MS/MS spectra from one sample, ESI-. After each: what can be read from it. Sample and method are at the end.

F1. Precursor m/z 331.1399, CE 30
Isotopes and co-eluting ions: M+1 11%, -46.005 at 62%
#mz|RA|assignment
59.0138|1000|C2H3O2-
87.0092|199|C3H3O3-
217.1020|92|
271.1192|170|C13H19O6- loss of C2H4O2
Interpretation: The ion is C15H23O8-. Confidence 0.99. RT = 6.3 min

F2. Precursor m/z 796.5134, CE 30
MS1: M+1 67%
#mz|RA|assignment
128.1082|121|C7H14NO-
213.1864|610|C13H25O2-
239.2024|318|C15H27O2-
257.2283|181|C19H29-
275.2034|406|
281.2495|314|C18H33O2-
289.3575|121|
301.2176|1000|C20H29O2-
317.2106|158|
438.2566|136|
535.2154|156|
722.4765|500|C40H69NO8P- loss of C3H6O2
Interpretation: Head-group and chain ions give phosphatidylcholine: PC 13:0_20:5, C41H72NO8P, [M+CH3COO]-. RT = 6.4 min

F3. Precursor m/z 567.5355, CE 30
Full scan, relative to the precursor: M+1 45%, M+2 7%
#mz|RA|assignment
283.2643|1000|C18H35O2-
284.2688|58|
Interpretation: The ion is C36H71O4-. Confidence 1.00. RT = 6.3 min

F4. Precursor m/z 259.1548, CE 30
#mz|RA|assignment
59.0137|607|C2H3O2-
73.0296|157|C3H5O2-
87.0087|1000|C3H3O3-
99.0449|189|C5H7O2-
111.0813|163|C7H11O-
143.0715|268|C7H11O3-
259.1530|260|precursor
Interpretation: The ion is C13H23O5-. Confidence 1.00. RT = 6.3 min

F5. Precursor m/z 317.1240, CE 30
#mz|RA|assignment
57.0346|270|C3H5O-
59.0139|1000|C2H3O2-
84.0068|186|
87.0090|450|C3H3O3-
99.0454|652|C5H7O2-
182.9963|166|
Interpretation: The ion is C14H21O8-. Confidence 0.95. RT = 6.3 min

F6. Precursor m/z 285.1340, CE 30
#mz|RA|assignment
59.0139|1000|C2H3O2-
87.0087|564|C3H3O3-
Interpretation: The ion is C14H21O6-. Confidence 0.98. RT = 6.3 min

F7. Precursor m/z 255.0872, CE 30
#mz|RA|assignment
87.0085|934|C3H3O3-
173.0454|1000|C7H9O5- loss of C5H6O
255.0863|729|precursor
Interpretation: The ion is C12H15O6-. Confidence 0.97. RT = 6.4 min

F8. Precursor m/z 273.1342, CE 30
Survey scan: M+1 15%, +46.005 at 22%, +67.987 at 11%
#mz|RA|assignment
59.0140|783|C2H3O2-
87.0089|584|C3H3O3-
111.9485|181|
213.0764|771|C10H13O5- loss of C3H8O
273.1356|1000|precursor
Interpretation: The ion is C13H21O6-. Confidence 0.99. RT = 6.4 min

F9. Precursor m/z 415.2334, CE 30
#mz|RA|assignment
59.0137|1000|C2H3O2-
87.0087|379|C3H3O3-
143.0717|319|C7H11O3-
415.2315|384|precursor
Interpretation: The ion is C21H35O8-. Confidence 0.98. RT = 6.3 min

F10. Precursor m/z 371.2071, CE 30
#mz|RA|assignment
59.0139|1000|C2H3O2-
87.0090|353|C3H3O3-
257.0415|258|
371.2073|326|precursor
Interpretation: The ion is C19H31O7-. Confidence 0.95. RT = 6.4 min

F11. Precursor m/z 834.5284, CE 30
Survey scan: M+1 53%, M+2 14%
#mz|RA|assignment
168.0435|113|C4H11NO4P-
224.0705|55|
249.1870|124|
251.2016|1000|C16H27O2-
252.2084|58|
257.2266|68|C19H29-
275.2016|860|C18H27O2-
276.2072|45|
277.2173|825|C18H29O2-
278.2208|92|
285.0258|40|
301.2165|292|C20H29O2-
303.2334|55|C20H31O2-
389.0578|45|C22H14O5P-
760.4959|293|
Interpretation: Fragments are those of a phosphatidylcholine. Mass fits PC 36:7, C44H74NO8P, as [M+CH3COO]-. RT = 6.4 min

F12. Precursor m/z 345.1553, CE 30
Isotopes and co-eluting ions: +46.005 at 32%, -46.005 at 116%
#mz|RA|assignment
57.0343|188|C3H5O-
59.0139|1000|C2H3O2-
69.0768|172|
87.0087|320|C3H3O3-
97.0662|246|C6H9O-
99.0457|212|C5H7O2-
113.0606|241|C6H9O2-
188.1331|154|
258.7615|162|
345.1534|365|precursor
Interpretation: The ion is C16H25O8-. Confidence 0.97. RT = 6.3 min

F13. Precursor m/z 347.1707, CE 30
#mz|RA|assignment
59.0139|1000|C2H3O2-
87.0091|191|C3H3O3-
99.0449|180|C5H7O2-
248.8519|142|
Interpretation: The ion is C16H27O8-. Confidence 0.99. RT = 6.4 min

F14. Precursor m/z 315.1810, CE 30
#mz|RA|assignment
59.0139|1000|C2H3O2-
61.9896|127|
87.0089|205|C3H3O3-
97.0657|149|C6H9O-
100.9977|149|
262.7977|148|
315.1837|205|precursor
Interpretation: The ion is C16H27O6-. Confidence 0.99. RT = 6.4 min

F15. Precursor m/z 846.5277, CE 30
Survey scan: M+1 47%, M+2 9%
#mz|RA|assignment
182.0193|163|
185.8457|150|
224.0955|148|
257.2310|171|
260.9813|158|C8H6O8P-
263.2014|1000|C17H27O2-
264.2060|596|
277.2185|493|
287.2010|374|C19H27O2-
301.2174|707|C20H29O2-
302.2211|501|
773.4973|449|
Interpretation: [M+HCOO]- of PC 38:8, C46H76NO8P. Confidence 1.00. RT = 6.4 min

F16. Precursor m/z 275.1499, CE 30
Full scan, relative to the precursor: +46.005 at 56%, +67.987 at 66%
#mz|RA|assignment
56.9774|210|
59.0140|543|C2H3O2-
73.0298|259|C3H5O2-
78.9552|240|
87.0086|267|C3H3O3-
122.8725|226|
143.0716|538|C7H11O3-
217.1783|236|
275.1508|1000|precursor
Interpretation: The ion is C13H23O6-. Confidence 0.99. RT = 6.3 min

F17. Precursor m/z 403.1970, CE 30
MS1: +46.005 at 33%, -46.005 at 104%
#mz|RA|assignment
51.9248|95|
57.0345|156|C3H5O-
59.0138|1000|C2H3O2-
87.0088|149|C3H3O3-
97.0659|180|C6H9O-
99.0461|114|C5H7O2-
103.0482|107|
113.0612|145|C6H9O2-
117.0399|102|
Interpretation: The ion is C19H31O9-. Confidence 0.99. RT = 6.3 min

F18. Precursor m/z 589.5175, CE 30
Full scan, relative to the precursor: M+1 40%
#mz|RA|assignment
283.2643|1000|C18H35O2-
284.2697|46|
369.0477|43|
589.5214|366|precursor
Interpretation: The ion is C36H70NaO4-. Another ion of the same compound would help confirm this. Confidence 0.98. RT = 6.3 min

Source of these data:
Organism: Caenorhabditis elegans
MS platform: Thermo Orbitrap ID-X Tribrid
Genotype: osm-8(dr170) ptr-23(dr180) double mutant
Method: negative mode lipidomics, C18
Medium: NGM plates with OP50, 51 mM NaCl
Material: whole worms (day 1 adults)
Time: day 1 adult
Sample metadata: sample source: C.Elegans tissue
Title: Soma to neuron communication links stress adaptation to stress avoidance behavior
